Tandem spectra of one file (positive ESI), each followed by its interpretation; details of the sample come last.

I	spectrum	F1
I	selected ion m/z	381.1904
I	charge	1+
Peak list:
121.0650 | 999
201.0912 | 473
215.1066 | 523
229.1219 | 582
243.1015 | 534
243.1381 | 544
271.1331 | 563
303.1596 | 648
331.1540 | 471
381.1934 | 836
Ion C20H29O7+, likely [M+H]+ of C20H28O7; structure open. Eluted at 8.0 min.
Peak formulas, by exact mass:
- m/z 121.0650 C8H9O+
- m/z 201.0912 C13H13O2+
- m/z 215.1066 C14H15O2+
- m/z 243.1381 C16H19O2+
- m/z 271.1331 C17H19O3+
- m/z 303.1596 C18H23O4+ (loss of C2H6O3)
- m/z 331.1540 C19H23O5+ (loss of CH6O2)
- m/z 381.1934 precursor

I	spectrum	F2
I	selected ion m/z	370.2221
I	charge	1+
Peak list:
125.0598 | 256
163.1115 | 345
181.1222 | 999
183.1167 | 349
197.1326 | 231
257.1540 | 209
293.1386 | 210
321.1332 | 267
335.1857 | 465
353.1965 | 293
Ion C19H32NO6+, likely [M+NH4]+ of C19H28O6; structure open. Eluted at 8.1 min.
Peak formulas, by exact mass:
- m/z 125.0598 C7H9O2+
- m/z 163.1115 C11H15O+
- m/z 181.1222 C11H17O2+
- m/z 183.1167 C14H15+
- m/z 197.1326 C15H17+
- m/z 257.1540 C17H21O2+
- m/z 293.1386 C16H21O5+ (loss of C3H11NO)
- m/z 335.1857 C19H27O5+ (loss of H2O + NH3)
- m/z 353.1965 C19H29O6+ (loss of NH3)

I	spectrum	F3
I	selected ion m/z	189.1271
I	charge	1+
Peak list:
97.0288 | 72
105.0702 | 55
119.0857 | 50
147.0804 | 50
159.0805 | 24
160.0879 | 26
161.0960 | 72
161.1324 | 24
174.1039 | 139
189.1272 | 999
Composition C13H17O+; not identified further. Eluted at 8.0 min.
Peak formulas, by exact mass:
- m/z 105.0702 C8H9+ (loss of C5H8O)
- m/z 119.0857 C9H11+ (loss of C4H6O)
- m/z 147.0804 C10H11O+ (loss of C3H6)
- m/z 159.0805 C11H11O+ (loss of C2H6)
- m/z 160.0879 C11H12O+•
- m/z 161.0960 C11H13O+ (loss of C2H4)
- m/z 161.1324 C12H17+ (loss of CO)
- m/z 174.1039 C12H14O+•
- m/z 189.1272 precursor

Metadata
Source given for the study: environmental samples
Mass spectrometer: Q Exactive
Extract: solid-phase extraction, PPL cartridge
Material: seawater dissolved organic matter
Setting: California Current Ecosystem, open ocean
Study: Student Cruise 2020 California Current Ecosystem
Keywords: DOM, Ocean, CCE
Accession: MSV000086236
